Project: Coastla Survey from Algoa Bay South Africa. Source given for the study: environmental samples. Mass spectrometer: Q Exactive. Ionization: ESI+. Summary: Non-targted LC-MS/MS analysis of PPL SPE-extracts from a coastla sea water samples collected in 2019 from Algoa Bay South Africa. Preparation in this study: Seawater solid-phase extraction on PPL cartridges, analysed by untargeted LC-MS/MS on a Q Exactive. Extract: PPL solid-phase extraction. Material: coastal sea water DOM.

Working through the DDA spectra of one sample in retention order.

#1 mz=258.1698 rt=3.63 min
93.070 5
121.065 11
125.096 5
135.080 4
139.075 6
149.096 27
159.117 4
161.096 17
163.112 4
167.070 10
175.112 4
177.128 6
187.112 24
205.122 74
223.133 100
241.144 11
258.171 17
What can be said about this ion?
The ion is C13H24NO4+. Confidence 1.00.
Fragment ions: 93.070 C7H9+ | 121.065 C8H9O+ | 125.096 C8H13O+ | 139.075 C8H11O2+ | 149.096 C10H13O+ | 161.096 C11H13O+ | 163.112 C11H15O+ | 175.112 C12H15O+ | 177.128 C12H17O+ | 187.112 C13H15O+ | 205.122 C13H17O2+ | 223.133 C13H19O3+ | 241.144 C13H21O4+ | 258.171 C13H24NO4+ precursor

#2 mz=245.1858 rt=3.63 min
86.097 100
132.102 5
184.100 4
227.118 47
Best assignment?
Ion C12H25N2O3+, likely [M+H]+ of C12H24N2O3; structure open. Class: Carboxylic acids and derivatives. Confidence 0.95.
Fragment ions: 86.097 C5H12N+ | 132.102 C6H14NO2+

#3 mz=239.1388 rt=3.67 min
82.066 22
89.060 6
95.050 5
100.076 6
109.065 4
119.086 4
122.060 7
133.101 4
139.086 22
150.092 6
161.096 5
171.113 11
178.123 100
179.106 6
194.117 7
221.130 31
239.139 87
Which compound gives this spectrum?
The ion is C12H19N2O3+. Confidence 0.98.
Fragment ions: 82.066 C5H8N+ | 95.050 C6H7O+ | 100.076 C5H10NO+ | 109.065 C7H9O+ | 119.086 C9H11+ | 122.060 C7H8NO+ | 139.086 C7H11N2O+ | 150.092 C9H12NO+ | 161.096 C11H13O+ | 171.113 C8H15N2O2+ | 178.123 C11H16NO+ | 179.106 C11H15O2+ | 194.117 C11H16NO2+ | 221.130 C12H17N2O2+ | 239.139 C12H19N2O3+ precursor

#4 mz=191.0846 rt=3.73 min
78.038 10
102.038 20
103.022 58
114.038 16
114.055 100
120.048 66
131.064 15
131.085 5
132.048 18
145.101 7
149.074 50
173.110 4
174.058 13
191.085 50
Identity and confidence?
The ion is C7H15N2O2S+. Class: Carboxylic acids and derivatives. Confidence 1.00.
Fragment ions: 78.038 C2H8NS+ | 102.038 C4H8NS+ | 103.022 C4H7OS+ | 114.038 C5H8NS+ | 114.055 C5H8NO2+ | 120.048 C4H10NOS+ | 131.064 C5H11N2S+ | 132.048 C5H10NOS+ | 149.074 C5H13N2OS+ | 174.058 C7H12NO2S+ | 191.085 C7H15N2O2S+ precursor

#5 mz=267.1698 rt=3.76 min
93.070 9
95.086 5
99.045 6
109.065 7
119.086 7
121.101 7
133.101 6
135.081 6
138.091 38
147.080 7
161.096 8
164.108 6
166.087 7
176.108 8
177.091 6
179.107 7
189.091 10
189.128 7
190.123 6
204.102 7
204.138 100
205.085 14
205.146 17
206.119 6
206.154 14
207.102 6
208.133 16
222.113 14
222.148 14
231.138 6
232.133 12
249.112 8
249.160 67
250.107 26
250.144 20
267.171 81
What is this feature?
The ion is C14H23N2O3+. Confidence 1.00.
Fragment ions: 93.070 C7H9+ | 95.086 C7H11+ | 99.045 C5H7O2+ | 109.065 C7H9O+ | 119.086 C9H11+ | 138.091 C8H12NO+ | 147.080 C10H11O+ | 161.096 C11H13O+ | 164.108 C10H14NO+ | 166.087 C9H12NO2+ | 176.108 C11H14NO+ | 177.091 C11H13O2+ | 179.107 C11H15O2+ | 189.091 C12H13O2+ | 189.128 C13H17O+ | 190.123 C12H16NO+ | 204.102 C12H14NO2+ | 204.138 C13H18NO+ | 205.146 C13H19NO+• | 206.119 C12H16NO2+ | 206.154 C13H20NO+ | 207.102 C12H15O3+ | 208.133 C12H18NO2+ | 222.113 C12H16NO3+ | 232.133 C14H18NO2+ | 249.160 C14H21N2O2+ | 250.144 C14H20NO3+ | 267.171 C14H23N2O3+ precursor

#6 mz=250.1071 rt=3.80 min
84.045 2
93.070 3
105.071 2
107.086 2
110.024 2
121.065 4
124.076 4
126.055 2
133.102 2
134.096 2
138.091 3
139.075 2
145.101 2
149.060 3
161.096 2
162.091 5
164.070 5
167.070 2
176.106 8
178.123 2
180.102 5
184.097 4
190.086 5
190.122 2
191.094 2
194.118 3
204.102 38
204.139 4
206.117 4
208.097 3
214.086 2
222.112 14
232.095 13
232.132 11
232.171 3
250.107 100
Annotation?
The ion is C13H16NO4+. Confidence 0.99.
Fragment ions: 84.045 C4H6NO+ | 93.070 C7H9+ | 105.071 C8H9+ | 107.086 C8H11+ | 110.024 C5H4NO2+ | 121.065 C8H9O+ | 124.076 C7H10NO+ | 126.055 C6H8NO2+ | 134.096 C9H12N+ | 138.091 C8H12NO+ | 139.075 C8H11O2+ | 149.060 C9H9O2+ | 161.096 C11H13O+ | 162.091 C10H12NO+ | 164.070 C9H10NO2+ | 167.070 C9H11O3+ | 178.123 C11H16NO+ | 180.102 C10H14NO2+ | 184.097 C9H14NO3+ | 190.086 C11H12NO2+ | 194.118 C11H16NO2+ | 204.102 C12H14NO2+ | 206.117 C12H16NO2+ | 208.097 C11H14NO3+ | 214.086 C13H12NO2+ | 250.107 C13H16NO4+ precursor

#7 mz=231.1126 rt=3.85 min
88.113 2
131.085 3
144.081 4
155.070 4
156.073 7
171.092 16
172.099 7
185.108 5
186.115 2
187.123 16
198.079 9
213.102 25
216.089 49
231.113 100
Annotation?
Ion C13H15N2O2+, likely [M+H]+ of C13H14N2O2; structure open. Confidence 0.96.
Fragment ions: 131.085 C10H11+ | 144.081 C10H10N+ | 171.092 C11H11N2+ | 172.099 C11H12N2+• | 185.108 C12H13N2+ | 187.123 C12H15N2+ | 198.079 C12H10N2O+• | 213.102 C13H13N2O+ | 216.089 C12H12N2O2+• | 231.113 C13H15N2O2+ precursor

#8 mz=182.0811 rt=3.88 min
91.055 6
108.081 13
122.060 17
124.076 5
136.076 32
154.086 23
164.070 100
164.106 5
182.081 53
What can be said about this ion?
The ion is C9H12NO3+. Confidence 0.99.
Fragment ions: 91.055 C7H7+ | 108.081 C7H10N+ | 122.060 C7H8NO+ | 124.076 C7H10NO+ | 136.076 C8H10NO+ | 154.086 C8H12NO2+ | 164.070 C9H10NO2+ | 182.081 C9H12NO3+ precursor

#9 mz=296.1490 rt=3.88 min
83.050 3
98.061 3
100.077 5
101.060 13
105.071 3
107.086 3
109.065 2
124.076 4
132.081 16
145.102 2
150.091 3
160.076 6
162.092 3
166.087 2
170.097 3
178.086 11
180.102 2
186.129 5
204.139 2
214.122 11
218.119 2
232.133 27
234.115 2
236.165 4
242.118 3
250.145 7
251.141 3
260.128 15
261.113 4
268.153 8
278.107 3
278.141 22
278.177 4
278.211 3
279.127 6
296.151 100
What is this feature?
The ion is C15H22NO5+. Confidence 1.00.
Fragment ions: 83.050 C5H7O+ | 98.061 C5H8NO+ | 100.077 C5H10NO+ | 101.060 C5H9O2+ | 105.071 C8H9+ | 107.086 C8H11+ | 109.065 C7H9O+ | 124.076 C7H10NO+ | 132.081 C9H10N+ | 150.091 C9H12NO+ | 160.076 C10H10NO+ | 162.092 C10H12NO+ | 166.087 C9H12NO2+ | 170.097 C12H12N+ | 178.086 C10H12NO2+ | 180.102 C10H14NO2+ | 186.129 C13H16N+ | 204.139 C13H18NO+ | 214.122 C14H16NO+ | 218.119 C13H16NO2+ | 232.133 C14H18NO2+ | 242.118 C15H16NO2+ | 250.145 C14H20NO3+ | 260.128 C15H18NO3+ | 261.113 C15H17O4+ | 296.151 C15H22NO5+ precursor

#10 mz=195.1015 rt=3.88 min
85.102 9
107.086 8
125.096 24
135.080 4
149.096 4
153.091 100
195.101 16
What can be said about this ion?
The ion is C11H15O3+. Confidence 1.00.
Fragment ions: 107.086 C8H11+ | 125.096 C8H13O+ | 149.096 C10H13O+ | 153.091 C9H13O2+ | 195.101 C11H15O3+ precursor

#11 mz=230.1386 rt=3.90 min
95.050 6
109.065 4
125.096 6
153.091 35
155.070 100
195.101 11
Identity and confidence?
Ion C11H20NO4+, likely [M+NH4]+ of C11H16O4; structure open. Confidence 0.95.
Fragment ions: 95.050 C6H7O+ | 109.065 C7H9O+ | 125.096 C8H13O+ | 153.091 C9H13O2+ | 155.070 C8H11O3+ | 195.101 C11H15O3+

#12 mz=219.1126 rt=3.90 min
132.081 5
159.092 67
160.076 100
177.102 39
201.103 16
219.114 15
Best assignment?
Ion C12H15N2O2+, likely [M+H]+ of C12H14N2O2; structure open. Class: Indoles and derivatives. Confidence 1.00.
Possible structures for C12H14N2O2 [M+H]+ (probability): N-Acetylserotonin, CC(=O)NCCc1c[nH]c2ccc(O)cc12, p=11% | 3a-acetoxyl-1,2,3,3a,8,8a-hexahydropyrrolo-[2,3-b]indol, CC(=O)OC12CCNC1Nc1ccccc12, p=3% | something else, p=86%
Fragment ions: 132.081 C9H10N+ | 159.092 C10H11N2+ | 160.076 C10H10NO+ | 177.102 C10H13N2O+ | 201.103 C12H13N2O+ | 219.114 C12H15N2O2+ precursor

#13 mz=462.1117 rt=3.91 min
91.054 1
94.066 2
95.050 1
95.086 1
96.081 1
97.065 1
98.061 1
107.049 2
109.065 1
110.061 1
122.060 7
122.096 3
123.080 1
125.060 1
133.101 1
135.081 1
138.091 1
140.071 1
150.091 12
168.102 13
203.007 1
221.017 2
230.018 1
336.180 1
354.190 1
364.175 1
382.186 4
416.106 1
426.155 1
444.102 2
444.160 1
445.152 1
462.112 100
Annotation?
Ion C19H29BrNO7+, likely [M+H]+ of C19H28BrNO7; structure open. Class: Macrolides and analogues. Confidence 0.95.
Possible structures for C19H28BrNO7 [M+H]+ (probability): CC1CC(O)(C(C)Br)C(=O)OC2CCN(C)CC=C(COC(=O)C1(C)O)C2=O (in silico), p=13% | CC1CC(O)(C(C)O)C(=O)OC2CCN(C)CC=C(COC(=O)C1(C)Br)C2=O (in silico), p=4% | something else, p=83%
Fragment ions: 91.054 C7H7+ | 94.066 C6H8N+ | 95.050 C6H7O+ | 95.086 C7H11+ | 96.081 C6H10N+ | 97.065 C6H9O+ | 98.061 C5H8NO+ | 107.049 C7H7O+ | 109.065 C7H9O+ | 110.061 C6H8NO+ | 122.060 C7H8NO+ | 122.096 C8H12N+ | 123.080 C8H11O+ | 125.060 C7H9O2+ | 138.091 C8H12NO+ | 140.071 C7H10NO2+ | 150.091 C9H12NO+ | 168.102 C9H14NO2+ | 203.007 C8H12BrO+ | 221.017 C8H14BrO2+ | 230.018 C9H13BrNO+ | 382.186 C19H28NO7+ | 444.102 C19H27BrNO6+ | 462.112 C19H29BrNO7+ precursor

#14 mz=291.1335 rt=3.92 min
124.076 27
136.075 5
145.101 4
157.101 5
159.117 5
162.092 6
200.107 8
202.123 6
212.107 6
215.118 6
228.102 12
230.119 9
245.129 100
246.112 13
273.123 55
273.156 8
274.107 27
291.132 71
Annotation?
Not annotated.

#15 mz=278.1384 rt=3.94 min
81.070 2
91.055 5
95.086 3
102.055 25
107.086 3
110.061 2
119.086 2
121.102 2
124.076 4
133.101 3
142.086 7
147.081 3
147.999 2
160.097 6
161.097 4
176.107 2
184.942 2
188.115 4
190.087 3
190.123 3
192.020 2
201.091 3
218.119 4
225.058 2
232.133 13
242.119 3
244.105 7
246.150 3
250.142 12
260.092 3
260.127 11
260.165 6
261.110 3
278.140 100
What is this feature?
The ion is C15H20NO4+. Confidence 0.98.
Fragment ions: 81.070 C6H9+ | 91.055 C7H7+ | 95.086 C7H11+ | 102.055 C4H8NO2+ | 107.086 C8H11+ | 110.061 C6H8NO+ | 119.086 C9H11+ | 124.076 C7H10NO+ | 142.086 C7H12NO2+ | 147.081 C10H11O+ | 160.097 C7H14NO3+ | 161.097 C11H13O+ | 176.107 C11H14NO+ | 190.087 C11H12NO2+ | 190.123 C12H16NO+ | 201.091 C13H13O2+ | 218.119 C13H16NO2+ | 232.133 C14H18NO2+ | 242.119 C15H16NO2+ | 278.140 C15H20NO4+ precursor

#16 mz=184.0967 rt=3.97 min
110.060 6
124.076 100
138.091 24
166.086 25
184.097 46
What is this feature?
Ion C9H14NO3+, likely [M+H]+ of C9H13NO3; structure open. Confidence 0.91.
Possible structures for C9H13NO3 [M+H]+ (probability): CC1(C)OC(=O)C2C(=O)NCCC21, p=7% | O=C(O)CC12CCCN1C(=O)CC2 (in silico), p=4% | something else, p=89%
Fragment ions: 110.060 C6H8NO+ | 124.076 C7H10NO+ | 138.091 C8H12NO+ | 166.086 C9H12NO2+ | 184.097 C9H14NO3+ precursor

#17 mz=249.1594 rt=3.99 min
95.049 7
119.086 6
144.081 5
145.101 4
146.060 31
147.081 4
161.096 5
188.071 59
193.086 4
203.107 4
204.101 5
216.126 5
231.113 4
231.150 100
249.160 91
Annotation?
Ion formula probably C14H21N2O2+. Confidence 0.84.
Fragment ions: 95.049 C6H7O+ | 119.086 C9H11+ | 144.081 C10H10N+ | 146.060 C9H8NO+ | 147.081 C10H11O+ | 161.096 C11H13O+ | 203.107 C13H15O2+ | 204.101 C12H14NO2+ | 231.150 C14H19N2O+ | 249.160 C14H21N2O2+ precursor

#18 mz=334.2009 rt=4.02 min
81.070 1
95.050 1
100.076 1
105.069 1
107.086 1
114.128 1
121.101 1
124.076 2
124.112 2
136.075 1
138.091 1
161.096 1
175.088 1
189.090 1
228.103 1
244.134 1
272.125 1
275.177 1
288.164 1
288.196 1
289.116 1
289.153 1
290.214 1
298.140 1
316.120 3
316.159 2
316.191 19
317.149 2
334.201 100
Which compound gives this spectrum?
The ion is C19H28NO4+. Confidence 0.99.
Possible structures for C19H27NO4 [M+H]+ (probability): Drotebanol, COc1ccc2c(c1OC)C13CCN(C)C(C2)C1(O)CCC(O)C3, p=22% | something else, p=78%
Fragment ions: 81.070 C6H9+ | 95.050 C6H7O+ | 100.076 C5H10NO+ | 105.069 C8H9+ | 107.086 C8H11+ | 114.128 C7H16N+ | 124.076 C7H10NO+ | 124.112 C8H14N+ | 138.091 C8H12NO+ | 161.096 C11H13O+ | 244.134 C15H18NO2+ | 288.196 C18H26NO2+ | 316.191 C19H26NO3+ | 334.201 C19H28NO4+ precursor
